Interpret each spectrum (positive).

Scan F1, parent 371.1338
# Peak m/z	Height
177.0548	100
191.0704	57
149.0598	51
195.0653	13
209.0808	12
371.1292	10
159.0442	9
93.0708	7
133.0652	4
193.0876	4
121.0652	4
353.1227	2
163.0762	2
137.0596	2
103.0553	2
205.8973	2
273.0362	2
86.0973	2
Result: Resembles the [M+H]+ spectrum of Dehydrologanin (COC(=O)C1=COC(OC2OC(CO)C(O)C(O)C2O)C2C(C)C(=O)CC12, m/z 389.1442); the precursor differs by -H2O. Ion formula C17H23O9+. The formula is firmer than the structure. Observed at 169 s.
Assigned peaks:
209.0808 C11H13O4+
195.0653 C10H11O4+
191.0704 C11H11O3+
177.0548 C10H9O3+
163.0762 C10H11O2+
159.0442 C10H7O2+
149.0598 C9H9O2+
133.0652 C9H9O+
121.0652 C8H9O+
103.0553 C8H7+

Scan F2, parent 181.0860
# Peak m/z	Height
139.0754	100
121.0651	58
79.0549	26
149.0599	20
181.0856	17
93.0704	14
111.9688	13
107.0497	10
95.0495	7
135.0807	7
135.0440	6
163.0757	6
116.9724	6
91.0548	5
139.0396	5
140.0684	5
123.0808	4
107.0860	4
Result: The ion is C10H13O3+. Estimated probability 1.00. Observed at 174 s.
Assigned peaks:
181.0856 C10H13O3+ precursor
163.0757 C10H11O2+ (H2O lost)
149.0599 C9H9O2+ (CH4O lost)
139.0754 C8H11O2+ (C2H2O lost)
139.0396 C7H7O3+ (C3H6 lost)
135.0807 C9H11O+ (CH2O2 lost)
135.0440 C8H7O2+ (C2H6O lost)
123.0808 C8H11O+ (C2H2O2 lost)
121.0651 C8H9O+ (C2H4O2 lost)
107.0497 C7H7O+ (C3H6O2 lost)
95.0495 C6H7O+ (C4H6O2 lost)
93.0704 C7H9+ (C3H4O3 lost)
91.0548 C7H7+ (C3H6O3 lost)
79.0549 C6H7+

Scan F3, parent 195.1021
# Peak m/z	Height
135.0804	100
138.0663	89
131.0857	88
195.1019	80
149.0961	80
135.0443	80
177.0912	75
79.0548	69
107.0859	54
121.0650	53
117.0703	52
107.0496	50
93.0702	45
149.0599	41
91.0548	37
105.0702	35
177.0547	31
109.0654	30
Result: The ion is C11H15O3+. Estimated probability 1.00. Observed at 178 s.
Assigned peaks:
195.1019 C11H15O3+ precursor
177.0912 C11H13O2+ (H2O lost)
149.0961 C10H13O+ (CH2O2 lost)
149.0599 C9H9O2+ (C2H6O lost)
135.0804 C9H11O+ (C2H4O2 lost)
135.0443 C8H7O2+ (C3H8O lost)
131.0857 C10H11+ (CH2O2 + H2O lost)
121.0650 C8H9O+ (C3H6O2 lost)
117.0703 C9H9+ (C2H6O3 lost)
109.0654 C7H9O+ (C4H6O2 lost)
107.0859 C8H11+ (C3H4O3 lost)
107.0496 C7H7O+ (C4H8O2 lost)
105.0702 C8H9+ (C3H6O3 lost)
93.0702 C7H9+
91.0548 C7H7+
79.0548 C6H7+

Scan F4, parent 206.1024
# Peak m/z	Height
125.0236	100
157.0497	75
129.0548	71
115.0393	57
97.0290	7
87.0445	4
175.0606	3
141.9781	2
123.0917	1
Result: Ion C8H16NO5+, likely [M+NH4]+ of C8H12O5; structure open. Estimated probability 0.98. Observed at 190 s.
Assigned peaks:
157.0497 C7H9O4+ (CH7NO lost)
129.0548 C6H9O3+ (C2H7NO2 lost)
125.0236 C6H5O3+ (C2H11NO2 lost)
115.0393 C5H7O3+ (C3H9NO2 lost)
97.0290 C5H5O2+

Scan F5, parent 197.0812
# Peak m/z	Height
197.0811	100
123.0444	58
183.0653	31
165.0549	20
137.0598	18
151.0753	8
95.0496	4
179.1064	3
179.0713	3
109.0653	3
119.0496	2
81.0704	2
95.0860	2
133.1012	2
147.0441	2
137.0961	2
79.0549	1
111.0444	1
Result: The ion is C10H13O4+. Estimated probability 1.00. Observed at 192 s.
Assigned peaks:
197.0811 C10H13O4+ precursor
183.0653 C9H11O4+ (CH2 lost)
179.0713 C10H11O3+ (H2O lost)
165.0549 C9H9O3+ (CH4O lost)
151.0753 C9H11O2+ (CH2O2 lost)
137.0598 C8H9O2+ (C2H4O2 lost)
123.0444 C7H7O2+ (C3H6O2 lost)
109.0653 C7H9O+ (C3H4O3 lost)
95.0496 C6H7O+

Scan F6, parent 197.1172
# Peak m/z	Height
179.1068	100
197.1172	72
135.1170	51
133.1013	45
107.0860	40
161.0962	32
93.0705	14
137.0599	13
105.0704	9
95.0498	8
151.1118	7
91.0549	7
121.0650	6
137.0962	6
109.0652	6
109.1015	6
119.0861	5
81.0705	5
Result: Level 2: Loliolide | C11H16O3 | [M+H]+ | CC1(C)CC(O)CC2(C)OC(=O)C=C12. Class: Organoheterocyclic compounds > Benzofurans. Observed at 206 s.
Assigned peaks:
197.1172 C11H17O3+ precursor
179.1068 C11H15O2+ (H2O lost)
161.0962 C11H13O+ (2 H2O lost)
151.1118 C10H15O+ (CH2O2 lost)
137.0962 C9H13O+ (C2H4O2 lost)
137.0599 C8H9O2+ (C3H8O lost)
135.1170 C10H15+ (CH2O3 lost)
133.1013 C10H13+ (CH2O2 + H2O lost)
121.0650 C8H9O+ (C3H8O2 lost)
119.0861 C9H11+ (C2H6O3 lost)
109.1015 C8H13+ (C3H4O3 lost)
109.0652 C7H9O+ (C4H8O2 lost)
107.0860 C8H11+ (C3H6O3 lost)
105.0704 C8H9+ (C3H8O3 lost)
95.0498 C6H7O+
93.0705 C7H9+
91.0549 C7H7+
81.0705 C6H9+

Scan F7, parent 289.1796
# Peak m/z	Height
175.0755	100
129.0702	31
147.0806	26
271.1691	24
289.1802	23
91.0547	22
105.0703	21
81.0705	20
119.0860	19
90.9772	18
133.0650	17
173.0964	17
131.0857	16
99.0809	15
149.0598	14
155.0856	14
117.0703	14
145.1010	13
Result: The ion is C18H25O3+. Estimated probability 1.00. Observed at 222 s.
Assigned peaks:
289.1802 C18H25O3+ precursor
271.1691 C18H23O2+ (H2O lost)
175.0755 C11H11O2+
173.0964 C12H13O+
155.0856 C12H11+
149.0598 C9H9O2+
147.0806 C10H11O+
145.1010 C11H13+
133.0650 C9H9O+
131.0857 C10H11+
129.0702 C10H9+
119.0860 C9H11+
117.0703 C9H9+
105.0703 C8H9+
99.0809 C6H11O+
91.0547 C7H7+
81.0705 C6H9+

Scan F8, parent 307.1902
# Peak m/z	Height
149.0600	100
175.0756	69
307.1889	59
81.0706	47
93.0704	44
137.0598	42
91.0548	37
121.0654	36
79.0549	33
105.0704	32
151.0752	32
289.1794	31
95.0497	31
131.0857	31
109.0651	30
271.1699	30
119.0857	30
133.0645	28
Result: The ion is C18H27O4+. Estimated probability 1.00. Observed at 223 s.
Assigned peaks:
307.1889 C18H27O4+ precursor
289.1794 C18H25O3+ (H2O lost)
271.1699 C18H23O2+ (2 H2O lost)
175.0756 C11H11O2+
151.0752 C9H11O2+
149.0600 C9H9O2+
137.0598 C8H9O2+
133.0645 C9H9O+
131.0857 C10H11+
121.0654 C8H9O+
119.0857 C9H11+
109.0651 C7H9O+
105.0704 C8H9+
95.0497 C6H7O+
93.0704 C7H9+
91.0548 C7H7+
81.0706 C6H9+
79.0549 C6H7+

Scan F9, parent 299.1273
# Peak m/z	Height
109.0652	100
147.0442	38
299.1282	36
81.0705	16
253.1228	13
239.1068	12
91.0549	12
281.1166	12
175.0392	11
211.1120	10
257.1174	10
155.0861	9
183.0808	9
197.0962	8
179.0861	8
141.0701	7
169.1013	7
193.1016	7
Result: Ion formula probably C18H19O4+. Estimated probability 0.88. Observed at 224 s.
Assigned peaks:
299.1282 C18H19O4+ precursor
281.1166 C18H17O3+ (H2O lost)
257.1174 C16H17O3+ (C2H2O lost)
253.1228 C17H17O2+ (CH2O2 lost)
239.1068 C16H15O2+ (C2H4O2 lost)
211.1120 C15H15O+ (C3H4O3 lost)
197.0962 C14H13O+
193.1016 C15H13+
183.0808 C13H11O+
179.0861 C14H11+
175.0392 C10H7O3+
169.1013 C13H13+
155.0861 C12H11+
147.0442 C9H7O2+
141.0701 C11H9+
109.0652 C7H9O+
91.0549 C7H7+
81.0705 C6H9+

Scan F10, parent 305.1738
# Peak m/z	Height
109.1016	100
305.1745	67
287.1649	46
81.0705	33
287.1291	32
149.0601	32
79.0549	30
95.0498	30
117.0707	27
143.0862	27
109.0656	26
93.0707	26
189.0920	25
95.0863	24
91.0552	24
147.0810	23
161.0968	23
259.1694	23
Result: The ion is C18H25O4+. Estimated probability 1.00. Observed at 244 s.
Candidates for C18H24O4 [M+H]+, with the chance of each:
14% Estetrol, CC12CCC3c4ccc(O)cc4CCC3C1C(O)C(O)C2O
86% something else
Assigned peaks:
305.1745 C18H25O4+ precursor
287.1649 C18H23O3+ (H2O lost)
259.1694 C17H23O2+ (CH2O2 lost)
189.0920 C12H13O2+
161.0968 C11H13O+
149.0601 C9H9O2+
147.0810 C10H11O+
143.0862 C11H11+
117.0707 C9H9+
109.1016 C8H13+
109.0656 C7H9O+
95.0863 C7H11+
95.0498 C6H7O+
93.0707 C7H9+
91.0552 C7H7+
81.0705 C6H9+
79.0549 C6H7+

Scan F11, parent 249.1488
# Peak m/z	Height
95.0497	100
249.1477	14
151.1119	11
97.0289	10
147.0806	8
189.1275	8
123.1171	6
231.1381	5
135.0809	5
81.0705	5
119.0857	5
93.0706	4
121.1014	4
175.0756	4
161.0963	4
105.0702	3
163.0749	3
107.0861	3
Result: The ion is C15H21O3+. Estimated probability 1.00. Observed at 245 s.
Assigned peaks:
249.1477 C15H21O3+ precursor
231.1381 C15H19O2+ (H2O lost)
189.1275 C13H17O+ (C2H4O2 lost)
151.1119 C10H15O+ (C5H6O2 lost)
147.0806 C10H11O+
135.0809 C9H11O+
123.1171 C9H15+
119.0857 C9H11+
97.0289 C5H5O2+
95.0497 C6H7O+
81.0705 C6H9+

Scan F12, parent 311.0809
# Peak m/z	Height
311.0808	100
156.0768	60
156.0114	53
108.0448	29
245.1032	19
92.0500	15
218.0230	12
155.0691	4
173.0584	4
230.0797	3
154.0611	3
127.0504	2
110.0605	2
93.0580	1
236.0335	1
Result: Neutral formula C12H14N4O4S ([M+H]+); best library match Sulfadimethoxine, SMILES O(C)c1cc(NS(=O)(=O)c2ccc(N)cc2)nc(OC)n1. A positional isomer or stereoisomer could give the same spectrum. Compound class: Benzene and substituted derivatives. Observed at 245 s.
Assigned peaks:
311.0808 C12H15N4O4S+ precursor
245.1032 C12H13N4O2+ (H2O2S lost)
218.0230 C6H8N3O4S+ from *S(=O)(=O)Nc1cc(OC)nc(OC)n1
156.0768 C6H10N3O2+ from *Nc1cc(OC)nc(OC)n1
156.0114 C6H6NO2S+ from *S(=O)(=O)c1ccc(N)cc1
154.0611 C6H8N3O2+ from *Nc1cc(OC)nc(OC)n1
127.0504 C5H7N2O2+
110.0605 C6H8NO+
108.0448 C6H6NO+
92.0500 C6H6N+ from *c1ccc(N)cc1

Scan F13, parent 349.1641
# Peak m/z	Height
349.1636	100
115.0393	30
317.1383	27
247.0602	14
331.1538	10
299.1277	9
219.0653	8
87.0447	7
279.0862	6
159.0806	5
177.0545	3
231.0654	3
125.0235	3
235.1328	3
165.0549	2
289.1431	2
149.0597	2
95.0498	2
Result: The ion is C19H25O6+. Estimated probability 0.99. Observed at 246 s.
Assigned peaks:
349.1636 C19H25O6+ precursor
331.1538 C19H23O5+ (H2O lost)
317.1383 C18H21O5+ (CH4O lost)
299.1277 C18H19O4+ (CH6O2 lost)
289.1431 C17H21O4+ (C2H4O2 lost)
279.0862 C14H15O6+ (C5H10 lost)
247.0602 C13H11O5+
235.1328 C14H19O3+
231.0654 C13H11O4+
219.0653 C12H11O4+
177.0545 C10H9O3+
165.0549 C9H9O3+
159.0806 C11H11O+
149.0597 C9H9O2+
125.0235 C6H5O3+
115.0393 C5H7O3+
95.0498 C6H7O+
87.0447 C4H7O2+

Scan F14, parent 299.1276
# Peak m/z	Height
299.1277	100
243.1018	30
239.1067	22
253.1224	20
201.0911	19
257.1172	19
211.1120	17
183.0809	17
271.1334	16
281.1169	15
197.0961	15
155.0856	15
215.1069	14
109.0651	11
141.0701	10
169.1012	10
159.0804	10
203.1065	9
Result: The ion is C18H19O4+. Estimated probability 0.99. Observed at 247 s.
Assigned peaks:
299.1277 C18H19O4+ precursor
281.1169 C18H17O3+ (H2O lost)
271.1334 C17H19O3+ (CO lost)
257.1172 C16H17O3+ (C2H2O lost)
253.1224 C17H17O2+ (CH2O2 lost)
243.1018 C15H15O3+ (C3H4O lost)
239.1067 C16H15O2+ (C2H4O2 lost)
215.1069 C14H15O2+ (C4H4O2 lost)
211.1120 C15H15O+ (C3H4O3 lost)
203.1065 C13H15O2+ (C5H4O2 lost)
201.0911 C13H13O2+ (C5H6O2 lost)
197.0961 C14H13O+
183.0809 C13H11O+
169.1012 C13H13+
159.0804 C11H11O+
155.0856 C12H11+
141.0701 C11H9+
109.0651 C7H9O+

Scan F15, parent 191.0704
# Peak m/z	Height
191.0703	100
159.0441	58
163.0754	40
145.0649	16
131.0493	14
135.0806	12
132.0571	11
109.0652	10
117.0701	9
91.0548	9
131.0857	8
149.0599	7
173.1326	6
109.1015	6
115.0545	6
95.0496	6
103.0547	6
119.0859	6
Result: The ion is C11H11O3+. Estimated probability 1.00. Observed at 249 s.
Assigned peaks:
191.0703 C11H11O3+ precursor
163.0754 C10H11O2+ (CO lost)
159.0441 C10H7O2+ (CH4O lost)
149.0599 C9H9O2+ (C2H2O lost)
145.0649 C10H9O+ (CH2O2 lost)
135.0806 C9H11O+ (C2O2 lost)
132.0571 C9H8O+•
131.0493 C9H7O+ (C2H4O2 lost)
119.0859 C9H11+ (C2O3 lost)
117.0701 C9H9+ (C2H2O3 lost)
115.0545 C9H7+ (C2H4O3 lost)
109.0652 C7H9O+ (C4H2O2 lost)
103.0547 C8H7+ (C3H4O3 lost)
95.0496 C6H7O+ (C5H4O2 lost)
91.0548 C7H7+

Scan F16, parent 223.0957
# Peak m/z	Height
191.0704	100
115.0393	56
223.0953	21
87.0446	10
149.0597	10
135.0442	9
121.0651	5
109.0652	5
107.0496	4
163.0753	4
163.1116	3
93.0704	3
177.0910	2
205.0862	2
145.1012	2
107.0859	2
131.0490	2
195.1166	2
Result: Ion C12H15O4+, likely [M+H]+ of C12H14O4; structure open. Estimated probability 0.98. Observed at 252 s.
Assigned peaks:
223.0953 C12H15O4+ precursor
191.0704 C11H11O3+ (CH4O lost)
149.0597 C9H9O2+ (C3H6O2 lost)
135.0442 C8H7O2+ (C4H8O2 lost)
121.0651 C8H9O+
115.0393 C5H7O3+
109.0652 C7H9O+
87.0446 C4H7O2+

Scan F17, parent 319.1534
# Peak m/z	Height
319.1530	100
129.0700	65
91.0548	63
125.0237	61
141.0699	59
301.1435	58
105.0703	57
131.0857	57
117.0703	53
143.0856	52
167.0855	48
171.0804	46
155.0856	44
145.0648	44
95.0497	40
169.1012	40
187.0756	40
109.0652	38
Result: Ion formula probably C18H23O5+. Estimated probability 0.89. Observed at 254 s.
Assigned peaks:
319.1530 C18H23O5+ precursor
301.1435 C18H21O4+ (H2O lost)
187.0756 C12H11O2+
171.0804 C12H11O+
169.1012 C13H13+
167.0855 C13H11+
155.0856 C12H11+
145.0648 C10H9O+
143.0856 C11H11+
141.0699 C11H9+
131.0857 C10H11+
129.0700 C10H9+
125.0237 C6H5O3+
117.0703 C9H9+
109.0652 C7H9O+
105.0703 C8H9+
95.0497 C6H7O+
91.0548 C7H7+

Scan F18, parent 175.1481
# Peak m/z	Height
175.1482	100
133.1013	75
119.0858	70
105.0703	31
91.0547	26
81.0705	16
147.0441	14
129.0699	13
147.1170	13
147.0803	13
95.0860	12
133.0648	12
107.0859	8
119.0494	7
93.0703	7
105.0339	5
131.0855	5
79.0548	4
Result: The ion is C13H19+. Estimated probability 0.99. Observed at 260 s.
Assigned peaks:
175.1482 C13H19+ precursor
147.1170 C11H15+ (C2H4 lost)
133.1013 C10H13+ (C3H6 lost)
131.0855 C10H11+ (C3H8 lost)
119.0858 C9H11+ (C4H8 lost)
107.0859 C8H11+ (C5H8 lost)
105.0703 C8H9+ (C5H10 lost)
95.0860 C7H11+ (C6H8 lost)
93.0703 C7H9+ (C6H10 lost)
91.0547 C7H7+ (C6H12 lost)
81.0705 C6H9+ (C7H10 lost)
79.0548 C6H7+ (C7H12 lost)

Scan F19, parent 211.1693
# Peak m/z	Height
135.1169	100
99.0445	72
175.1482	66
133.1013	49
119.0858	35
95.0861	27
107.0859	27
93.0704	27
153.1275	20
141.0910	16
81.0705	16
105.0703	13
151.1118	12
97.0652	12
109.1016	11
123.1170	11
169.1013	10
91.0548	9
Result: Ion C13H23O2+, likely [M+H]+ of C13H22O2; structure open. Estimated probability 0.97. Observed at 260 s.
Assigned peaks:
175.1482 C13H19+ (2 H2O lost)
153.1275 C10H17O+ (C3H6O lost)
151.1118 C10H15O+ (C3H8O lost)
141.0910 C8H13O2+ (C5H10 lost)
135.1169 C10H15+ (C3H8O2 lost)
133.1013 C10H13+ (C3H10O2 lost)
123.1170 C9H15+ (C4H8O2 lost)
109.1016 C8H13+
107.0859 C8H11+
105.0703 C8H9+
99.0445 C5H7O2+
97.0652 C6H9O+
95.0861 C7H11+
93.0704 C7H9+
91.0548 C7H7+
81.0705 C6H9+

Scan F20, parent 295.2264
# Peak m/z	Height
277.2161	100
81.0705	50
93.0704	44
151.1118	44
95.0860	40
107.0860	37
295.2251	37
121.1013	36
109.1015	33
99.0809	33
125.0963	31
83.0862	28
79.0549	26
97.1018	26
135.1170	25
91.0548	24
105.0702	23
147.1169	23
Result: The ion is C18H31O3+. Estimated probability 1.00. Observed at 262 s.
Assigned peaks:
295.2251 C18H31O3+ precursor
277.2161 C18H29O2+ (H2O lost)
151.1118 C10H15O+
147.1169 C11H15+
135.1170 C10H15+
125.0963 C8H13O+
121.1013 C9H13+
109.1015 C8H13+
107.0860 C8H11+
105.0702 C8H9+
99.0809 C6H11O+
97.1018 C7H13+
95.0860 C7H11+
93.0704 C7H9+
91.0548 C7H7+
83.0862 C6H11+
81.0705 C6H9+
79.0549 C6H7+

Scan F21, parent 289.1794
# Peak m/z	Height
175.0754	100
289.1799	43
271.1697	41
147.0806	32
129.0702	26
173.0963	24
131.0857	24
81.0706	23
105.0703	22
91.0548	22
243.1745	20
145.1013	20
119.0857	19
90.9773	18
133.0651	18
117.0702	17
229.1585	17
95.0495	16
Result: The ion is C18H25O3+. Estimated probability 1.00. Observed at 265 s.
Assigned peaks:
289.1799 C18H25O3+ precursor
271.1697 C18H23O2+ (H2O lost)
243.1745 C17H23O+ (CH2O2 lost)
229.1585 C16H21O+ (C2H4O2 lost)
175.0754 C11H11O2+
173.0963 C12H13O+
147.0806 C10H11O+
145.1013 C11H13+
133.0651 C9H9O+
131.0857 C10H11+
129.0702 C10H9+
119.0857 C9H11+
117.0702 C9H9+
105.0703 C8H9+
95.0495 C6H7O+
91.0548 C7H7+
81.0706 C6H9+

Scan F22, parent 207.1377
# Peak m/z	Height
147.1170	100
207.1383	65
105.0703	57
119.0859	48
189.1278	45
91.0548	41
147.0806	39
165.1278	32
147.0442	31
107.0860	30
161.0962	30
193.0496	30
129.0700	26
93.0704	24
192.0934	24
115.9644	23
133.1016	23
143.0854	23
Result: The ion is C13H19O2+. Estimated probability 1.00. Observed at 268 s.
Assigned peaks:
207.1383 C13H19O2+ precursor
189.1278 C13H17O+ (H2O lost)
165.1278 C11H17O+ (C2H2O lost)
161.0962 C11H13O+ (C2H6O lost)
147.1170 C11H15+ (C2H4O2 lost)
147.0806 C10H11O+ (C3H8O lost)
143.0854 C11H11+ (C2H8O2 lost)
133.1016 C10H13+ (C3H6O2 lost)
129.0700 C10H9+ (C3H10O2 lost)
119.0859 C9H11+ (C4H8O2 lost)
107.0860 C8H11+
105.0703 C8H9+
93.0704 C7H9+
91.0548 C7H7+

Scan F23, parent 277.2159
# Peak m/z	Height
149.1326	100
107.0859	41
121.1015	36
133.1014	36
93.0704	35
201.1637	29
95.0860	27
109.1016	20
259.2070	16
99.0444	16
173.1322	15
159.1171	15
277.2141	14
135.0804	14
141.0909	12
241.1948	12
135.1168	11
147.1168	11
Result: The ion is C18H29O2+. Estimated probability 1.00. Observed at 268 s.
Assigned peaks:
277.2141 C18H29O2+ precursor
259.2070 C18H27O+ (H2O lost)
241.1948 C18H25+ (2 H2O lost)
201.1637 C15H21+ (C3H8O2 lost)
173.1322 C13H17+
159.1171 C12H15+
149.1326 C11H17+
147.1168 C11H15+
141.0909 C8H13O2+
135.1168 C10H15+
135.0804 C9H11O+
133.1014 C10H13+
121.1015 C9H13+
109.1016 C8H13+
107.0859 C8H11+
99.0444 C5H7O2+
95.0860 C7H11+
93.0704 C7H9+

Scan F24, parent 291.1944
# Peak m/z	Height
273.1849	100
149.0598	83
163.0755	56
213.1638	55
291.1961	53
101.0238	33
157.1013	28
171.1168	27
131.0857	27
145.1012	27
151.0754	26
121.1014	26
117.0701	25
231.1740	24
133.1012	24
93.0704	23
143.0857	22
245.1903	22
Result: The ion is C18H27O3+. Estimated probability 1.00. Observed at 279 s.
Assigned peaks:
291.1961 C18H27O3+ precursor
273.1849 C18H25O2+ (H2O lost)
245.1903 C17H25O+ (CH2O2 lost)
231.1740 C16H23O+ (C2H4O2 lost)
213.1638 C16H21+ (C2H6O3 lost)
171.1168 C13H15+
163.0755 C10H11O2+
157.1013 C12H13+
151.0754 C9H11O2+
149.0598 C9H9O2+
145.1012 C11H13+
143.0857 C11H11+
133.1012 C10H13+
131.0857 C10H11+
121.1014 C9H13+
117.0701 C9H9+
101.0238 C4H5O3+
93.0704 C7H9+

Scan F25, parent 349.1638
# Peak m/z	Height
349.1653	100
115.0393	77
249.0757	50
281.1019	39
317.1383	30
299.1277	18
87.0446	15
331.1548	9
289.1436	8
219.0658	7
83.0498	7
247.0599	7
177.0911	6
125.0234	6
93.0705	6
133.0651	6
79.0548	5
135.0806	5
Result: The ion is C19H25O6+. Estimated probability 0.99. Observed at 280 s.
Assigned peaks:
349.1653 C19H25O6+ precursor
331.1548 C19H23O5+ (H2O lost)
317.1383 C18H21O5+ (CH4O lost)
299.1277 C18H19O4+ (CH6O2 lost)
289.1436 C17H21O4+ (C2H4O2 lost)
281.1019 C14H17O6+ (C5H8 lost)
249.0757 C13H13O5+
247.0599 C13H11O5+
219.0658 C12H11O4+
177.0911 C11H13O2+
135.0806 C9H11O+
133.0651 C9H9O+
125.0234 C6H5O3+
115.0393 C5H7O3+
93.0705 C7H9+
87.0446 C4H7O2+
83.0498 C5H7O+
79.0548 C6H7+

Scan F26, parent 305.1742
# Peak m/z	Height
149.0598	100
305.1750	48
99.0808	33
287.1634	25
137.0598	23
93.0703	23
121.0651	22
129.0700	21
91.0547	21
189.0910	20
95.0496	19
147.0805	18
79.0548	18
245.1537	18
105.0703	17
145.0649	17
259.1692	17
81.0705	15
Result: The ion is C18H25O4+. Estimated probability 1.00. Observed at 280 s.
Assigned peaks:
305.1750 C18H25O4+ precursor
259.1692 C17H23O2+ (CH2O2 lost)
245.1537 C16H21O2+ (C2H4O2 lost)
189.0910 C12H13O2+
149.0598 C9H9O2+
147.0805 C10H11O+
145.0649 C10H9O+
137.0598 C8H9O2+
129.0700 C10H9+
121.0651 C8H9O+
105.0703 C8H9+
99.0808 C6H11O+
95.0496 C6H7O+
93.0703 C7H9+
91.0547 C7H7+
81.0705 C6H9+
79.0548 C6H7+

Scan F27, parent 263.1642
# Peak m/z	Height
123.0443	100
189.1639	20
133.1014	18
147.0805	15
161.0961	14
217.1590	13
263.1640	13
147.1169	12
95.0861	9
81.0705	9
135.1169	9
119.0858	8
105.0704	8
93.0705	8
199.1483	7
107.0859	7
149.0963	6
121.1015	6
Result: The ion is C16H23O3+. Estimated probability 0.99. Observed at 282 s.
Assigned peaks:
263.1640 C16H23O3+ precursor
217.1590 C15H21O+ (CH2O2 lost)
199.1483 C15H19+ (CH2O2 + H2O lost)
189.1639 C14H21+ (C2H2O3 lost)
161.0961 C11H13O+
149.0963 C10H13O+
147.1169 C11H15+
147.0805 C10H11O+
135.1169 C10H15+
133.1014 C10H13+
123.0443 C7H7O2+
121.1015 C9H13+
119.0858 C9H11+
107.0859 C8H11+
105.0704 C8H9+
95.0861 C7H11+
93.0705 C7H9+
81.0705 C6H9+

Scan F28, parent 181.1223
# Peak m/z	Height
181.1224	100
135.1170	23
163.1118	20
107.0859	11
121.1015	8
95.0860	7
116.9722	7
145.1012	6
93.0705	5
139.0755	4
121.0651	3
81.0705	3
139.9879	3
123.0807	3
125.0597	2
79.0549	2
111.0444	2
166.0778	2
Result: C11H16O2, seen as [M+H]+. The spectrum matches Dihydroactinidiolide, C1CCC2(C)OC(=O)C=C2C1(C)C (MSI level 2). Class: Organoheterocyclic compounds > Benzofurans. Observed at 288 s.
Assigned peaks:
181.1224 C11H17O2+ precursor
163.1118 C11H15O+ (H2O lost)
145.1012 C11H13+ (2 H2O lost)
139.0755 C8H11O2+ (C3H6 lost)
135.1170 C10H15+ (CH2O2 lost)
125.0597 C7H9O2+ (C4H8 lost)
123.0807 C8H11O+ (C3H6O lost)
121.1015 C9H13+ (C2H4O2 lost)
121.0651 C8H9O+ (C3H8O lost)
111.0444 C6H7O2+ (C5H10 lost)
107.0859 C8H11+ (C3H6O2 lost)
95.0860 C7H11+ (C4H6O2 lost)
93.0705 C7H9+ (C4H8O2 lost)
81.0705 C6H9+
79.0549 C6H7+

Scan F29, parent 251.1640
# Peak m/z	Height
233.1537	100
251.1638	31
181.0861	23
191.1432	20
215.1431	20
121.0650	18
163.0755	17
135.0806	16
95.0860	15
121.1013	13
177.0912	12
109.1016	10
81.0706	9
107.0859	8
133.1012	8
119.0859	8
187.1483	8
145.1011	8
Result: Ion C15H23O3+, likely [M+H]+ of C15H22O3; structure open. Class: Prenol lipids. Estimated probability 0.94. Observed at 288 s.
Assigned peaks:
251.1638 C15H23O3+ precursor
233.1537 C15H21O2+ (H2O lost)
215.1431 C15H19O+ (2 H2O lost)
191.1432 C13H19O+ (C2H4O2 lost)
187.1483 C14H19+ (CH2O2 + H2O lost)
181.0861 C10H13O3+ (C5H10 lost)
177.0912 C11H13O2+ (C4H10O lost)
163.0755 C10H11O2+ (C5H12O lost)
145.1011 C11H13+
135.0806 C9H11O+
133.1012 C10H13+
121.1013 C9H13+
121.0650 C8H9O+
119.0859 C9H11+
109.1016 C8H13+
107.0859 C8H11+
95.0860 C7H11+
81.0706 C6H9+

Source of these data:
Species: Stachytarpheta cayennensis
MS platform: Q Exactive
Sample: method: C18 reverse phase, positive mode, Q Exactive; material: plant; latitude and longitude as deposited: 21.64 N, 158.07 W; extract: methanol-water (4:1)
Title: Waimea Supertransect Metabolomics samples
